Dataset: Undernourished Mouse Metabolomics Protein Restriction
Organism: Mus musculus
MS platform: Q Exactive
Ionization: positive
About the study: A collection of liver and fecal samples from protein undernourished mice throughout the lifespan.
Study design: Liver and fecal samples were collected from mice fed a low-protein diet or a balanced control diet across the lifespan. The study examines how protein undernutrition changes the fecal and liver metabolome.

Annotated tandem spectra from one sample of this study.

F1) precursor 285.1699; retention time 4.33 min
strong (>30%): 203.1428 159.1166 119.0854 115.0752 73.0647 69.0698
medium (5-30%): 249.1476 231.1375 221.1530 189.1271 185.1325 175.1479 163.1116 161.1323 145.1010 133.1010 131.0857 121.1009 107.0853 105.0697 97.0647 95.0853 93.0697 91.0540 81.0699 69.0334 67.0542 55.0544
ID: Ion formula C15H25O5+; adduct and structure open. (p = 0.99).
Peak assignments: 249.1476 C15H21O3+ loss of 2 H2O; 231.1375 C15H19O2+ loss of 3 H2O; 221.1530 C14H21O2+ loss of CH2O2 + H2O; 203.1428 C14H19O+ loss of CH6O4; 189.1271 C13H17O+ loss of C2H8O4; 185.1325 C14H17+ loss of CH8O5; 175.1479 C13H19+ loss of C2H6O5; 163.1116 C11H15O+ loss of C4H10O4; 161.1323 C12H17+ loss of C3H8O5; 159.1166 C12H15+ loss of C3H10O5; 145.1010 C11H13+ loss of C4H12O5; 133.1010 C10H13+ loss of C5H12O5; 131.0857 C10H11+ loss of C5H14O5; 121.1009 C9H13+ loss of C6H12O5; 119.0854 C9H11+ loss of C6H14O5; 115.0752 C6H11O2+ loss of C9H14O3; 107.0853 C8H11+ loss of C7H14O5; 105.0697 C8H9+ loss of C7H16O5; 97.0647 C6H9O+ loss of C9H16O4; 95.0853 C7H11+ loss of C8H14O5; 93.0697 C7H9+ loss of C8H16O5; 91.0540 C7H7+ loss of C8H18O5; 81.0699 C6H9+; 73.0647 C4H9O+; 69.0698 C5H9+; 69.0334 C4H5O+; 67.0542 C5H7+; 55.0544 C4H7+

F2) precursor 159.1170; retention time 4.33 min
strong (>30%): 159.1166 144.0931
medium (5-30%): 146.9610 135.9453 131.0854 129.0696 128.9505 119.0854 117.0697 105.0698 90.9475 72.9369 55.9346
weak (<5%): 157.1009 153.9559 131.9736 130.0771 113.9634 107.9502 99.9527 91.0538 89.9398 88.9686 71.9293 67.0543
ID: Ion formula C12H15+; adduct and structure open. (p = 0.92).
Peak assignments: 159.1166 precursor; 144.0931 C11H12+•; 131.0854 C10H11+ loss of C2H4; 130.0771 C10H10+•; 129.0696 C10H9+ loss of C2H6; 119.0854 C9H11+ loss of C3H4; 117.0697 C9H9+ loss of C3H6; 105.0698 C8H9+ loss of C4H6; 91.0538 C7H7+ loss of C5H8; 67.0543 C5H7+ loss of C7H8

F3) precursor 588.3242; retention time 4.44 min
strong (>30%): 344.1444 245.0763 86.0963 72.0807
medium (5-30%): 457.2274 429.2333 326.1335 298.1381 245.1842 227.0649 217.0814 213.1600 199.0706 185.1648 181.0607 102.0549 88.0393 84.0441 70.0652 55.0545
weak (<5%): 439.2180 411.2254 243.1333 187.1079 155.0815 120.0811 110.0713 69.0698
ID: C26H46N5O10+; most likely C26H45N5O10 as [M+H]+. No structure assigned. (p = 0.99).
Peak assignments: 457.2274 C20H33N4O8+ loss of C6H13NO2; 429.2333 C19H33N4O7+ loss of C7H13NO3; 344.1444 C14H22N3O7+; 326.1335 C14H20N3O6+; 245.0763 C9H13N2O6+; 243.1333 C11H19N2O4+; 227.0649 C7H9N5O4+•; 217.0814 C8H13N2O5+; 213.1600 C11H21N2O2+; 199.0706 C8H11N2O4+; 187.1079 C8H15N2O3+; 185.1648 C10H21N2O+; 181.0607 C8H9N2O3+; 110.0713 C5H8N3+; 102.0549 C4H8NO2+; 88.0393 C3H6NO2+; 86.0963 C5H12N+; 84.0441 C4H6NO+; 72.0807 C4H10N+; 70.0652 C4H8N+; 55.0545 C4H7+

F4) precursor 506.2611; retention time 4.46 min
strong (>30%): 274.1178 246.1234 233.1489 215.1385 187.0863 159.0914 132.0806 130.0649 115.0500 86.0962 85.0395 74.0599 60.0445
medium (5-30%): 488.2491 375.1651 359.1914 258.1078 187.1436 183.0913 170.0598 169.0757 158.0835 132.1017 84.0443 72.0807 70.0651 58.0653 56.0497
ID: C24H36N5O7+; most likely C24H35N5O7 as [M+H]+. No structure assigned. Class: Polypeptides. (p = 1.00).
Peak assignments: 488.2491 C24H34N5O6+ loss of H2O; 375.1651 C18H23N4O5+ loss of C6H13NO2; 359.1914 C15H27N4O6+ loss of C9H9NO; 274.1178 C14H16N3O3+; 258.1078 C10H16N3O5+; 246.1234 C13H16N3O2+; 233.1489 C10H21N2O4+; 215.1385 C10H19N2O3+; 187.1436 C9H19N2O2+; 187.0863 C11H11N2O+; 183.0913 C12H11N2+; 170.0598 C11H8NO+; 169.0757 C11H9N2+; 159.0914 C10H11N2+; 158.0835 C10H10N2+•; 132.1017 C6H14NO2+; 132.0806 C9H10N+; 130.0649 C9H8N+; 115.0500 C4H7N2O2+; 86.0962 C5H12N+; 85.0395 C3H5N2O+; 84.0443 C4H6NO+; 74.0599 C3H8NO+; 72.0807 C4H10N+; 70.0651 C4H8N+; 60.0445 C2H6NO+; 58.0653 C3H8N+; 56.0497 C3H6N+
Possible structures for C24H35N5O7 [M+H]+ (probability): CC(C)CC(NC(=O)C(NC(=O)C(Cc1c[nH]c2ccccc12)NC(=O)C(N)CO)C(C)O)C(=O)O (in silico) (7%); CCC(C)C(NC(=O)C(NC(=O)C(Cc1c[nH]c2ccccc12)NC(=O)C(N)CO)C(C)O)C(=O)O (in silico) (3%); something else (90%)

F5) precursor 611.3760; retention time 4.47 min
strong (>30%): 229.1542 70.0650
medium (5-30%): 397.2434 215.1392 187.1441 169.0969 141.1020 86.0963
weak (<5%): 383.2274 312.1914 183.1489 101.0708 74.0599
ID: C29H51N6O8+; most likely C29H50N6O8 as [M+H]+. No structure assigned. (p = 0.99).
Peak assignments: 397.2434 C19H33N4O5+; 383.2274 C18H31N4O5+; 229.1542 C11H21N2O3+; 215.1392 C10H19N2O3+; 187.1441 C9H19N2O2+; 169.0969 C8H13N2O2+; 141.1020 C7H13N2O+; 101.0708 C4H9N2O+; 86.0963 C5H12N+; 70.0650 C4H8N+

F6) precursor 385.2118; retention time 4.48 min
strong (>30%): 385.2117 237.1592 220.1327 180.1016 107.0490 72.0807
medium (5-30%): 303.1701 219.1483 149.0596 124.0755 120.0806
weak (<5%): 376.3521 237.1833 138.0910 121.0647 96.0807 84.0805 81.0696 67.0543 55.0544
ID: Ion formula C22H29N2O4+; adduct and structure open. (p = 0.98).
Peak assignments: 385.2117 precursor; 303.1701 C17H23N2O3+ loss of C5H6O; 237.1592 C13H21N2O2+ loss of C9H8O2; 220.1327 C13H18NO2+ loss of C9H11NO2; 219.1483 C13H19N2O+ loss of C9H10O3; 180.1016 C10H14NO2+; 149.0596 C9H9O2+; 138.0910 C8H12NO+; 124.0755 C7H10NO+; 120.0806 C8H10N+; 107.0490 C7H7O+; 84.0805 C5H10N+; 72.0807 C4H10N+

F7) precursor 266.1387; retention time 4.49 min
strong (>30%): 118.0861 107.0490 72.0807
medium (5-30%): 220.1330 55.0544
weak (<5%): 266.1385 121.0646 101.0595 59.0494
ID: Ion formula C14H20NO4+; adduct and structure open. (p = 1.00).
Peak assignments: 266.1385 precursor; 220.1330 C13H18NO2+ loss of CH2O2; 118.0861 C5H12NO2+ loss of C9H8O2; 107.0490 C7H7O+ loss of C7H13NO3; 72.0807 C4H10N+ loss of C10H10O4; 55.0544 C4H7+

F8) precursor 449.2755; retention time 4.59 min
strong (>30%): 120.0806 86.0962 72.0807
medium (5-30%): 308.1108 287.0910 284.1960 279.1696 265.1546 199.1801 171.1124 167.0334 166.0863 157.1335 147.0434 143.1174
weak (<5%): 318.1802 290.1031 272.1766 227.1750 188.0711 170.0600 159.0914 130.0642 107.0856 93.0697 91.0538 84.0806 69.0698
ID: C23H37N4O5+; most likely C23H36N4O5 as [M+H]+. No structure assigned. Class: Polypeptides. (p = 0.97).
Peak assignments: 318.1802 C17H24N3O3+ loss of C6H13NO2; 284.1960 C14H26N3O3+ loss of C9H11NO2; 279.1696 C15H23N2O3+ loss of C8H14N2O2; 265.1546 C14H21N2O3+ loss of C9H16N2O2; 227.1750 C12H23N2O2+; 199.1801 C11H23N2O+; 188.0711 C11H10NO2+; 171.1124 C8H15N2O2+; 167.0334 C8H7O4+; 166.0863 C9H12NO2+; 159.0914 C10H11N2+; 157.1335 C8H17N2O+; 147.0434 C9H7O2+; 143.1174 C7H15N2O+; 120.0806 C8H10N+; 93.0697 C7H9+; 86.0962 C5H12N+; 84.0806 C5H10N+; 72.0807 C4H10N+; 69.0698 C5H9+

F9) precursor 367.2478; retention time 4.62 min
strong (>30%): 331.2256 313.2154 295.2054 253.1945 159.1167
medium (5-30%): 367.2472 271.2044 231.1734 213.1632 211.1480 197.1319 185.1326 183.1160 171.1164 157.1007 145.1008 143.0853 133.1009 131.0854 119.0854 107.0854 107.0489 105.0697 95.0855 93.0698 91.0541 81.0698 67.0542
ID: C21H35O5+; most likely C21H34O5 as [M+H]+. No structure assigned. Class: Steroids and steroid derivatives. (p = 0.98).
Peak assignments: 367.2472 precursor; 331.2256 C21H31O3+ loss of 2 H2O; 313.2154 C21H29O2+ loss of 3 H2O; 295.2054 C21H27O+ loss of H8O4; 271.2044 C19H27O+ loss of C2H8O4; 253.1945 C19H25+ loss of C2H10O5; 231.1734 C16H23O+ loss of C5H12O4; 197.1319 C15H17+ loss of C6H18O5; 185.1326 C14H17+ loss of C7H18O5; 183.1160 C14H15+ loss of C7H20O5; 171.1164 C13H15+ loss of C8H20O5; 159.1167 C12H15+; 157.1007 C12H13+; 145.1008 C11H13+; 143.0853 C11H11+; 133.1009 C10H13+; 131.0854 C10H11+; 119.0854 C9H11+; 107.0854 C8H11+; 107.0489 C7H7O+; 105.0697 C8H9+; 95.0855 C7H11+; 93.0698 C7H9+; 91.0541 C7H7+; 81.0698 C6H9+; 67.0542 C5H7+
Possible structures for C21H34O5 [M+H]+ (probability): Cortolone, CC12CCC(O)CC1CCC1C2C(=O)CC2(C)C1CCC2(O)C(O)CO (8%); CC(=O)C1(O)C(O)CC2C3CC(O)C4CC(O)CCC4(C)C3CCC21C (in silico) (5%); something else (87%)

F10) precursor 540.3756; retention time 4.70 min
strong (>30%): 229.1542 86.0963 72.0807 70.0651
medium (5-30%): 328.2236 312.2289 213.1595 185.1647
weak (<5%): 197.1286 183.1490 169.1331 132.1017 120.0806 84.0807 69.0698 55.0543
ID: C27H50N5O6+; most likely C27H49N5O6 as [M+H]+. No structure assigned. (p = 0.97).
Peak assignments: 229.1542 C11H21N2O3+; 213.1595 C11H21N2O2+; 185.1647 C10H21N2O+; 120.0806 C8H10N+; 86.0963 C5H12N+; 72.0807 C4H10N+; 70.0651 C4H8N+

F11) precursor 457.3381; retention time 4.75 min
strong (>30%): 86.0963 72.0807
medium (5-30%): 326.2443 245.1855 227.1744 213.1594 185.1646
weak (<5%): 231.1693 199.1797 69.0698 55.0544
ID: C23H45N4O5+; most likely C23H44N4O5 as [M+H]+. No structure assigned. (p = 0.99).
Peak assignments: 326.2443 C17H32N3O3+ loss of C6H13NO2; 245.1855 C12H25N2O3+; 227.1744 C12H23N2O2+; 213.1594 C11H21N2O2+; 199.1797 C11H23N2O+; 185.1646 C10H21N2O+; 86.0963 C5H12N+; 72.0807 C4H10N+; 69.0698 C5H9+

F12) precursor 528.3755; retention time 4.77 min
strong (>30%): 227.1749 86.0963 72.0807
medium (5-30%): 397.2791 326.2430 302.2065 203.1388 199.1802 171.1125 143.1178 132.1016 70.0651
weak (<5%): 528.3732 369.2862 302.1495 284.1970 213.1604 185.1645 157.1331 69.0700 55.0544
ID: C26H50N5O6+; most likely C26H49N5O6 as [M+H]+. No structure assigned. (p = 0.99).
Peak assignments: 528.3732 precursor; 397.2791 C20H37N4O4+ loss of C6H13NO2; 326.2430 C17H32N3O3+; 302.2065 C14H28N3O4+; 284.1970 C14H26N3O3+; 227.1749 C12H23N2O2+; 203.1388 C9H19N2O3+; 199.1802 C11H23N2O+; 171.1125 C8H15N2O2+; 143.1178 C7H15N2O+; 132.1016 C6H14NO2+; 86.0963 C5H12N+; 72.0807 C4H10N+; 70.0651 C4H8N+
